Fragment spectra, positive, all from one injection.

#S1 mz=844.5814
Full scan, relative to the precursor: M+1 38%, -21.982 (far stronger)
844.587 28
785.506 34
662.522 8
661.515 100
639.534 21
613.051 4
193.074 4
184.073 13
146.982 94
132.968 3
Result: C47H84NNaO8P+; most likely C47H84NO8P as [M+Na]+. No structure assigned. Estimated probability 0.98. Observed at 12.0 min. CE 30.
Annotated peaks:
146.982 = C2H5NaO4P+
639.534 = C42H71O4+
662.522 = C38H74NNaO4P+
785.506 = C44H75NaO8P+ (loss of C3H9N)
844.587 = precursor

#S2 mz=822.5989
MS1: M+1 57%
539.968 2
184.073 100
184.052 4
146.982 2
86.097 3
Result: Best ion formula, uncertain: C47H85NO8P+. Observed at 11.8 min. CE 30.
Annotated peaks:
184.073 = C5H15NO4P+

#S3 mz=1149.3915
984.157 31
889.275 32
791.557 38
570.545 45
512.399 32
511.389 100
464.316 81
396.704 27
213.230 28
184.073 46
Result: No confident match or formula. Observed at 11.9 min. CE 30.

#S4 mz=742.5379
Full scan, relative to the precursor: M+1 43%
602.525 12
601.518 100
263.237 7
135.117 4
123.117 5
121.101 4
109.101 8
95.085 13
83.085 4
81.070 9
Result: Fragments are those of a phosphatidylethanolamine. Mass fits PE 36:3, C41H76NO8P, as [M+H]+. Only the total of carbons and double bonds is known. Observed at 12.0 min. CE 30.
Annotated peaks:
81.070 = C6H9+
83.085 = C6H11+
95.085 = C7H11+
109.101 = C8H13+
121.101 = C9H13+
123.117 = C9H15+
135.117 = C10H15+
263.237 = C18H31O+
601.518 = C39H69O4+
602.525 = C35H73NO4P+

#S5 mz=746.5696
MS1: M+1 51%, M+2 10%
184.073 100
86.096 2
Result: C41H81NO8P+; most likely C41H80NO8P as [M+H]+. No structure assigned. Estimated probability 0.96. Observed at 11.9 min. CE 30.
Annotated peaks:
184.073 = C5H15NO4P+

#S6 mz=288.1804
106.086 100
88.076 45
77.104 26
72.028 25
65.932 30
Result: Composition C14H26NO5+; not identified further. Estimated probability 0.91. Observed at 11.9 min. CE 30.
Annotated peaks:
88.076 = C4H10NO+
106.086 = C4H12NO2+

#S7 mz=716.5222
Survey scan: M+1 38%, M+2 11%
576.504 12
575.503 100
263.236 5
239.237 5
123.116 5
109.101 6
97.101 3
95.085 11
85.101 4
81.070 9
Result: [M+H]+ of PE 34:2, C39H74NO8P (rule-based lipid annotation). Observed at 12.1 min. CE 30.
Annotated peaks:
81.070 = C6H9+
95.085 = C7H11+
109.101 = C8H13+
123.116 = C9H15+
239.237 = C16H31O+
263.236 = C18H31O+
575.503 = C37H67O4+

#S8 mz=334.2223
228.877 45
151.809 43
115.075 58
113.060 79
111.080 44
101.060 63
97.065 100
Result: Composition C16H32NO6+; not identified further. Estimated probability 0.92. Observed at 12.0 min. CE 30.
Annotated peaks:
97.065 = C6H9O+
101.060 = C5H9O2+
111.080 = C7H11O+
113.060 = C6H9O2+
115.075 = C6H11O2+

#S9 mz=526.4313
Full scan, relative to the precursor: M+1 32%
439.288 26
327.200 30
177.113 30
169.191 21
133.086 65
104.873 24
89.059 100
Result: C27H60NO8+; most likely C27H56O8 as [M+NH4]+. No structure assigned. Likely class: Organooxygen compounds. Estimated probability 0.95. Observed at 11.9 min. CE 30.
Structure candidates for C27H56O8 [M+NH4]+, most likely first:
CCCCCCCCCCCCCOCCOCCOCCOCCOCCOCCOCCO, p=0.19
CCCCCCCCCCCC(C)OCCOCCOCCOCCOCCOCCOCCO (in silico), p=0.10
not listed, p=0.71
Annotated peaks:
327.200 = C14H31O8+

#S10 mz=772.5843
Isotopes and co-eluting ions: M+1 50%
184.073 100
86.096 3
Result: C43H83NO8P+; most likely C43H82NO8P as [M+H]+. No structure assigned. Likely class: Glycerophospholipids. Estimated probability 0.99. Observed at 12.1 min. CE 30.
Annotated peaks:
184.073 = C5H15NO4P+

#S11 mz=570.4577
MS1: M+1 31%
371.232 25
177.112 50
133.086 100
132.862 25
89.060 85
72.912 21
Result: C29H64NO9+; most likely C29H60O9 as [M+NH4]+. No structure assigned. Likely class: Organooxygen compounds. Estimated probability 0.93. Observed at 12.0 min. CE 30.
Structure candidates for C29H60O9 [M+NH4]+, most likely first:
CCCCCCCCCCCC(C)OCCOCCOCCOCCOCCOCCOCCOCCO, p=0.26
CCCCCCCCCCCCCOCCOCCOCCOCCOCCOCCOCCOCCO, p=0.14
CCCCCCCCCCC(CC)OCCOCCOCCOCCOCCOCCOCCOCCO (in silico), p=0.04
CCCCCCC(CCCCCC)OCCOCCOCCOCCOCCOCCOCCOCCO (in silico), p=0.03
not listed, p=0.53
Annotated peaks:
89.060 = C4H9O2+
133.086 = C6H13O3+
177.112 = C8H17O4+

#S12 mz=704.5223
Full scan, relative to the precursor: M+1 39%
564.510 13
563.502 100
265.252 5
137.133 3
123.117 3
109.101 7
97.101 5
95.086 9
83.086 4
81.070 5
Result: Lipid: PE 33:1 (C38H74NO8P, [M+H]+). Sum composition; the individual chains are not resolved. Observed at 12.0 min. CE 30.
Annotated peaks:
81.070 = C6H9+
83.086 = C6H11+
95.086 = C7H11+
97.101 = C7H13+
109.101 = C8H13+
265.252 = C18H33O+
563.502 = C36H67O4+
564.510 = C32H71NO4P+

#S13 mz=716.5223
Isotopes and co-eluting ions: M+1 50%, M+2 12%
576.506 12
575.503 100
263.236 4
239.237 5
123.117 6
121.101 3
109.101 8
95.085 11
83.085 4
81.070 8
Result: Composition C39H75NO8P+; not identified further. Estimated probability 1.00. Observed at 12.0 min. CE 30.
Annotated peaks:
81.070 = C6H9+
95.085 = C7H11+
109.101 = C8H13+
123.117 = C9H15+
239.237 = C16H31O+
263.236 = C18H31O+
575.503 = C37H67O4+

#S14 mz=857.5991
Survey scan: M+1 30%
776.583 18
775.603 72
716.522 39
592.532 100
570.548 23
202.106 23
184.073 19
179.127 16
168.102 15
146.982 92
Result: Not annotated. Observed at 11.9 min. CE 30.

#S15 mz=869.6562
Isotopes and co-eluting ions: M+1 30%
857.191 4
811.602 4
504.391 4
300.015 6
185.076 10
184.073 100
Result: Unassigned. Observed at 12.0 min. CE 30.

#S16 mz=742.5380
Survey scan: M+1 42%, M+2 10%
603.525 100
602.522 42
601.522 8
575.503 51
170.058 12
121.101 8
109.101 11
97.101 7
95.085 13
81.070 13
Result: C41H77NO8P+; most likely C41H76NO8P as [M+H]+. No structure assigned. Likely class: Glycerophospholipids. Estimated probability 0.90. Observed at 12.0 min. CE 30.
Annotated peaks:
81.070 = C6H9+
95.085 = C7H11+
97.101 = C7H13+
109.101 = C8H13+
121.101 = C9H13+
170.058 = C4H13NO4P+
575.503 = C37H67O4+

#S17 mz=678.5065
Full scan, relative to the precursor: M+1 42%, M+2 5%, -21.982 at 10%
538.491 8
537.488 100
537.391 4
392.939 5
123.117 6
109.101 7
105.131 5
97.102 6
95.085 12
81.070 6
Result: Lipid: PE 31:0 (C36H72NO8P, [M+H]+). Sum composition; the individual chains are not resolved. Observed at 12.1 min. CE 30.
Annotated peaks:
81.070 = C6H9+
95.085 = C7H11+
97.102 = C7H13+
109.101 = C8H13+
123.117 = C9H15+
537.391 = C28H58O7P+
537.488 = C34H65O4+

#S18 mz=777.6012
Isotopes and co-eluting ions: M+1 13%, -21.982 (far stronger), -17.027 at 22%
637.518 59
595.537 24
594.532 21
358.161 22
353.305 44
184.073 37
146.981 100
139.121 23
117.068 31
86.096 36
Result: No confident match or formula. Observed at 11.9 min. CE 30.

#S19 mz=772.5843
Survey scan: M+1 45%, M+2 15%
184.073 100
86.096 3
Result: C43H83NO8P+; most likely C43H82NO8P as [M+H]+. No structure assigned. Estimated probability 0.99. Observed at 12.0 min. CE 30.
Annotated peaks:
184.073 = C5H15NO4P+

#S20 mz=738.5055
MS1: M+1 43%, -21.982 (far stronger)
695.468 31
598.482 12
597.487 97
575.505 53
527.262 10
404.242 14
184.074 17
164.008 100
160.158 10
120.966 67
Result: Composition C39H74NNaO8P+; not identified further. Estimated probability 0.95. Observed at 12.0 min. CE 30.
Annotated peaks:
164.008 = C2H8NNaO4P+
404.242 = C23H34NO5+
598.482 = C38H64NO4+

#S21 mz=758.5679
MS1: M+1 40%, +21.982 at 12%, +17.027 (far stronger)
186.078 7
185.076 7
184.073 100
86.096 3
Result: Fragments are those of a phosphatidylcholine. Mass fits PC 34:2, C42H80NO8P, as [M+H]+. Observed at 11.9 min. CE 30.
Annotated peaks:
184.073 = C5H15NO4P+

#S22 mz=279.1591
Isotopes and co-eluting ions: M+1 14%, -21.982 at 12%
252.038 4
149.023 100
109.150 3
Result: Composition C16H23O4+; not identified further. Estimated probability 0.95. Observed at 11.9 min. CE 30.
Structure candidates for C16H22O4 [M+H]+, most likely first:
Dibutyl phthalate, CCCCOC(=O)c1ccccc1C(=O)OCCCC, p=0.26
Diisobutyl phthalate, CC(C)COC(=O)c1ccccc1C(=O)OCC(C)C, p=0.05
Octyl hydrogen phthalate, CCCCCCCCOC(=O)c1ccccc1C(=O)O, p=0.05
not listed, p=0.64
Annotated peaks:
149.023 = C8H5O3+

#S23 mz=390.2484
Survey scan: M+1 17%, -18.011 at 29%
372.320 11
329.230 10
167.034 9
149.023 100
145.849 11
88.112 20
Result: Not annotated. Observed at 12.0 min. CE 30.

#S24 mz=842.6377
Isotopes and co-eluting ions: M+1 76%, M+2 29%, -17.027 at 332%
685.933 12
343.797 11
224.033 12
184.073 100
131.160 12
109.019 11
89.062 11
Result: Unassigned. Observed at 12.0 min. CE 30.

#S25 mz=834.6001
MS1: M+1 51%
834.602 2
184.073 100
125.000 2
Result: C48H85NO8P+; most likely C48H84NO8P as [M+H]+. No structure assigned. Estimated probability 0.96. Observed at 11.9 min. CE 30.
Annotated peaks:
184.073 = C5H15NO4P+
834.602 = precursor

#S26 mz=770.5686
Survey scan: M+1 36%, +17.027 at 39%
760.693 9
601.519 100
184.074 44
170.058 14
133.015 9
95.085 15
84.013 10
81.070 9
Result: Lipid PE 38:3 (C43H80NO8P, [M+H]+); chains and positions are not fixed. Estimated probability 0.96. Observed at 11.8 min. CE 30.
Annotated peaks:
81.070 = C6H9+
95.085 = C7H11+
170.058 = C4H13NO4P+
184.074 = C5H15NO4P+
601.519 = C39H69O4+

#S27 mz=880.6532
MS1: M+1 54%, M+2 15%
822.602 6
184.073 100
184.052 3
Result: Unassigned. Observed at 12.1 min. CE 30.

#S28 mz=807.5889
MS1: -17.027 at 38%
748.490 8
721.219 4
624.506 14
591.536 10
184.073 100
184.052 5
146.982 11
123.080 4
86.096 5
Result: No annotation. Observed at 12.0 min. CE 30.

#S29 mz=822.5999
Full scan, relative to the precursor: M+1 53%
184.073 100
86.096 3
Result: Best ion formula, uncertain: C47H85NO8P+. Observed at 11.9 min. CE 30.
Annotated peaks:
184.073 = C5H15NO4P+

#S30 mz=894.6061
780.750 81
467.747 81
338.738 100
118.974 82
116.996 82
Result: Unknown. Observed at 11.9 min. CE 30.

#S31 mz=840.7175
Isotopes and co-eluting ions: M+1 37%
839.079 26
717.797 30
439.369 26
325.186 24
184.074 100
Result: Unassigned. Observed at 11.9 min. CE 30.

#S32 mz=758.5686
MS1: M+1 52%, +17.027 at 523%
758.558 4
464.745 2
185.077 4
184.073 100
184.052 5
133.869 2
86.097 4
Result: [M+H]+ of PC 34:2, C42H80NO8P (rule-based lipid annotation). Observed at 12.0 min. CE 30.
Annotated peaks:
184.073 = C5H15NO4P+

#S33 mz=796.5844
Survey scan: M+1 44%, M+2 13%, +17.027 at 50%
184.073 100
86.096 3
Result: Composition C45H83NO8P+; not identified further. Estimated probability 1.00. Observed at 11.9 min. CE 30.
Annotated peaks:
184.073 = C5H15NO4P+

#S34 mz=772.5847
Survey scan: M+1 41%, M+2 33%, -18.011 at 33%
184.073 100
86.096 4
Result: Composition C43H83NO8P+; not identified further. Likely class: Glycerophospholipids. Estimated probability 1.00. Observed at 11.9 min. CE 30.
Annotated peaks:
184.073 = C5H15NO4P+

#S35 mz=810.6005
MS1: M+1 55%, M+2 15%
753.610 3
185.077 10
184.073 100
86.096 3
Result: Level 3: PC 38:4 | C46H84NO8P | [M+H]+. Observed at 11.9 min. CE 30.
Annotated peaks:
184.073 = C5H15NO4P+

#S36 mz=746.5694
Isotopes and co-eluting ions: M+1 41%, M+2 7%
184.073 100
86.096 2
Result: C41H81NO8P+; most likely C41H80NO8P as [M+H]+. No structure assigned. Estimated probability 0.96. Observed at 11.8 min. CE 30.
Annotated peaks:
184.073 = C5H15NO4P+

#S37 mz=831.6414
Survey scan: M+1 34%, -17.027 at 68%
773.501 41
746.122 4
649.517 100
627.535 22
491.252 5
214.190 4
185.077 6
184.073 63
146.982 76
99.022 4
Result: Not annotated. Observed at 12.0 min. CE 30.

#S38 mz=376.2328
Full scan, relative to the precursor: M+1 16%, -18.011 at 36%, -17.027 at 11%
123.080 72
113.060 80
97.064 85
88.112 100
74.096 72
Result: Best ion formula, uncertain: C18H34NO7+. Estimated probability 0.86. Observed at 12.0 min. CE 30.
Annotated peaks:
74.096 = C4H12N+
88.112 = C5H14N+
97.064 = C6H9O+
113.060 = C6H9O2+
123.080 = C8H11O+

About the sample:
Organism or sample type: Caenorhabditis elegans
Acquired on: Thermo Orbitrap ID-X Tribrid
Study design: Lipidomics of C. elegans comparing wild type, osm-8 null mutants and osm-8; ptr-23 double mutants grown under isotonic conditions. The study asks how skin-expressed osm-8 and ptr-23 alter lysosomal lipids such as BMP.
This injection: medium: NGM plates with OP50, 51 mM NaCl; material: whole worms (day 1 adults); time: day 1 adult; genotype: osm-8(dr170) mutant; method: positive mode lipidomics, C18
Title: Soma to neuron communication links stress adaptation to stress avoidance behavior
